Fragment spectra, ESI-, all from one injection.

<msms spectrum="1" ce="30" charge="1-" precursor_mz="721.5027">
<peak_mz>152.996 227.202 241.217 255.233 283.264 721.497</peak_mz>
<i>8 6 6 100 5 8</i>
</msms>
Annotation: Fragments are those of a phosphatidylglycerol (or its isomer BMP). Mass fits PG 16:0_16:0, C38H75O10P, as [M-H]-. Retention 6.9 min.
Peak formulas, by exact mass: 152.996: C3H6O5P- | 227.202: C14H27O2- | 241.217: C15H29O2- | 255.233: C16H31O2- | 283.264: C18H35O2- | 721.497: C38H74O10P- precursor

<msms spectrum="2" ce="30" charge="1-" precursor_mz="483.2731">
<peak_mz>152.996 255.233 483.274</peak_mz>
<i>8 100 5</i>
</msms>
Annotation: [M-H]- of LPG 16:0, C22H45O9P (rule-based lipid annotation). Retention 6.9 min.
Peak formulas, by exact mass: 152.996: C3H6O5P- | 255.233: C16H31O2- | 483.274: C22H44O9P- precursor

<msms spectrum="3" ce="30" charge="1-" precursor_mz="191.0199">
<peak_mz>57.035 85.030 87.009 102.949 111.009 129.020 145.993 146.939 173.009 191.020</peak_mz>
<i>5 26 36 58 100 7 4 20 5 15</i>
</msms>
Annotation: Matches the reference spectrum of Citric acid. Formula C6H8O7, ion [M-H]-, structure O=C(O)CC(O)(CC(=O)O)C(=O)O. Class: Carboxylic acids and derivatives. Retention 6.9 min.
Peak formulas, by exact mass: 57.035: C3H5O- | 85.030: C4H5O2- | 87.009: C3H3O3- | 111.009: C5H3O3- (CH4O4 lost) | 129.020: C5H5O4- (CH2O3 lost) | 173.009: C6H5O6- (H2O lost) | 191.020: C6H7O7- precursor

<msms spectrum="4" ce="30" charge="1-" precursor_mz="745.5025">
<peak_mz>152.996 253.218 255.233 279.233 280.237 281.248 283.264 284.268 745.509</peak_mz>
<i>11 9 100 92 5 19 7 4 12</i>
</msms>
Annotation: Fragments are those of a phosphatidylglycerol (or its isomer BMP). Mass fits PG 16:0_18:2, C40H75O10P, as [M-H]-. Retention 6.8 min.
Peak formulas, by exact mass: 152.996: C3H6O5P- | 253.218: C16H29O2- | 255.233: C16H31O2- | 279.233: C18H31O2- | 281.248: C18H33O2- | 283.264: C18H35O2- | 745.509: C40H74O10P- precursor

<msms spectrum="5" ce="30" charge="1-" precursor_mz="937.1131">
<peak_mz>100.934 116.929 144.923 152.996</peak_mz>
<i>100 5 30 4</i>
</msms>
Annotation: Unknown. Retention 6.9 min.

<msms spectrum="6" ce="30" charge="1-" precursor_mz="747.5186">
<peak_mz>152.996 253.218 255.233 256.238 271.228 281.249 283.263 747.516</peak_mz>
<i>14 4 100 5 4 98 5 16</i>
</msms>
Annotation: Head-group and chain ions give phosphatidylglycerol (or its isomer BMP): PG 16:0_18:1, C40H77O10P, [M-H]-. Retention 6.9 min.
Peak formulas, by exact mass: 152.996: C3H6O5P- | 253.218: C16H29O2- | 255.233: C16H31O2- | 271.228: C16H31O3- | 281.249: C18H33O2- | 747.516: C40H76O10P- precursor

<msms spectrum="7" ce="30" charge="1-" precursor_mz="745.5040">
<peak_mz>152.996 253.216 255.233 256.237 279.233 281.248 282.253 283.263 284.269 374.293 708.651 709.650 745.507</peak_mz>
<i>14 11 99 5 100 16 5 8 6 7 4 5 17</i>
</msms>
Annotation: Level 3: PG 16:0_18:2 | C40H75O10P | [M-H]-. Retention 6.9 min.
Peak formulas, by exact mass: 152.996: C3H6O5P- | 253.216: C16H29O2- | 255.233: C16H31O2- | 279.233: C18H31O2- | 281.248: C18H33O2- | 745.507: C40H74O10P- precursor

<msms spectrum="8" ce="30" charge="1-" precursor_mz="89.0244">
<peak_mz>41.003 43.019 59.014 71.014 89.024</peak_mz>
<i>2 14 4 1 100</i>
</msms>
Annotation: Composition C3H5O3-; not identified further. May be an in-source fragment. (p = 1.00). Retention 6.9 min.
Peak formulas, by exact mass: 41.003: C2HO- (CH4O2 lost) | 43.019: C2H3O- (CH2O2 lost) | 59.014: C2H3O2- (CH2O lost) | 71.014: C3H3O2- (H2O lost) | 89.024: C3H5O3- precursor

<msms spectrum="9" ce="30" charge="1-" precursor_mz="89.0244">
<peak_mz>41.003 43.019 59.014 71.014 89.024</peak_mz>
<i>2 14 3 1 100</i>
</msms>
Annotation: Composition C3H5O3-; not identified further. May be an in-source fragment. (p = 1.00). Retention 6.8 min.
Peak formulas, by exact mass: 41.003: C2HO- (CH4O2 lost) | 43.019: C2H3O- (CH2O2 lost) | 59.014: C2H3O2- (CH2O lost) | 71.014: C3H3O2- (H2O lost) | 89.024: C3H5O3- precursor

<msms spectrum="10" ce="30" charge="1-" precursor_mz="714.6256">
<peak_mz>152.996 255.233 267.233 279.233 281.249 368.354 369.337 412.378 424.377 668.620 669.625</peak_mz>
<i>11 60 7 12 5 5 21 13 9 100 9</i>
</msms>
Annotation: Composition C42H84NO7-; not identified further. Likely class: Sphingolipids. (p = 1.00). Retention 6.9 min.
Peak formulas, by exact mass: 255.233: C16H31O2- | 267.233: C17H31O2- | 279.233: C18H31O2- | 281.249: C18H33O2- | 368.354: C23H46NO2- | 369.337: C23H45O3- | 668.620: C41H82NO5- (CH2O2 lost)

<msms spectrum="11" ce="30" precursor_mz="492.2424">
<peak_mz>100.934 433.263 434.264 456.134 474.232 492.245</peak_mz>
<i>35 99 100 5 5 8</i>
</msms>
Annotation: Unassigned. Retention 6.9 min.

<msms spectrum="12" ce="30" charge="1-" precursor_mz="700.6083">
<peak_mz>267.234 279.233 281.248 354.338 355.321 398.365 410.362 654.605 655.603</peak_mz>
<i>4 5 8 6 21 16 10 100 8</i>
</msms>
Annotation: Composition C41H82NO7-; not identified further. Likely class: Sphingolipids. (p = 1.00). Retention 6.9 min.
Peak formulas, by exact mass: 267.234: C17H31O2- | 279.233: C18H31O2- | 281.248: C18H33O2- | 354.338: C22H44NO2- | 355.321: C22H43O3- | 398.365: C24H48NO3- | 654.605: C40H80NO5- (CH2O2 lost)

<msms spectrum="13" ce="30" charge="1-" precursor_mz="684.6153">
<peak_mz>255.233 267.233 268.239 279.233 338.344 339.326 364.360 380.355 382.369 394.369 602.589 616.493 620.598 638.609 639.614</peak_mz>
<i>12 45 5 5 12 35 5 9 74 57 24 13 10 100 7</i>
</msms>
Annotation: Composition C41H82NO6-; not identified further. Likely class: Sphingolipids. (p = 1.00). Retention 6.9 min.
Peak formulas, by exact mass: 255.233: C16H31O2- | 267.233: C17H31O2- | 279.233: C18H31O2- | 339.326: C22H43O2- | 382.369: C24H48NO2- | 394.369: C25H48NO2- | 602.589: C40H76NO2- (CH6O4 lost) | 620.598: C40H78NO3- (CH2O2 + H2O lost) | 638.609: C40H80NO4- (CH2O2 lost)

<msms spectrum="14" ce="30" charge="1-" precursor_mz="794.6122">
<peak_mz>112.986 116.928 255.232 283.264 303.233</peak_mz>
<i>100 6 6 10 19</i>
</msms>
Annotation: Unknown. Retention 6.9 min.

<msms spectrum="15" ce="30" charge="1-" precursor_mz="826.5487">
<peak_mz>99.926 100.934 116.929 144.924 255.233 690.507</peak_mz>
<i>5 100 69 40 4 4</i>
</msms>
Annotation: Not annotated. Retention 6.8 min.

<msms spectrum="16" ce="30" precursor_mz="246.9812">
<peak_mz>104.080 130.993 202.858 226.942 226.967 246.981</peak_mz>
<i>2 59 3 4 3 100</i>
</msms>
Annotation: Unknown. Retention 6.8 min.

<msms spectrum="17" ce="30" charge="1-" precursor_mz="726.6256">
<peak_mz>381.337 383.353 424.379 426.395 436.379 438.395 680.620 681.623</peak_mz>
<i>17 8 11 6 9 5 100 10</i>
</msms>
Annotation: Composition C43H84NO7-; not identified further. Likely class: Sphingolipids. (p = 1.00). Retention 6.8 min.
Peak formulas, by exact mass: 381.337: C24H45O3- | 383.353: C24H47O3- | 424.379: C26H50NO3- | 426.395: C26H52NO3- | 436.379: C27H50NO3- | 438.395: C27H52NO3- | 680.620: C42H82NO5- (CH2O2 lost)

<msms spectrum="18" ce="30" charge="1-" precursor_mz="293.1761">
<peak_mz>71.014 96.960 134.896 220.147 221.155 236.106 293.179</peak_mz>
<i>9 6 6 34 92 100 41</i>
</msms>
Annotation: Level 4: C17H25O4-. Retention 6.9 min.
Peak formulas, by exact mass: 71.014: C3H3O2- | 220.147: C14H20O2-• | 221.155: C14H21O2- (C3H4O2 lost) | 236.106: C13H16O4-• | 293.179: C17H25O4- precursor

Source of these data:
Species: Lacticaseibacillus casei
Acquired on: Thermo Orbitrap Exploris 120
Study design: Evolved and wild-type Lacticaseibacillus casei were exposed to hydrogen peroxide oxidative stress for 2 hours. Untargeted metabolomics compared the metabolic pathways of the two strains in positive and negative ion modes.
Run details: material: bacterial cells; method: negative ion mode, reversed phase; treatment: hydrogen peroxide oxidative stress; dose: 1.5 mM; time: 2 hours; genotype: wild type; medium: MRS
Title: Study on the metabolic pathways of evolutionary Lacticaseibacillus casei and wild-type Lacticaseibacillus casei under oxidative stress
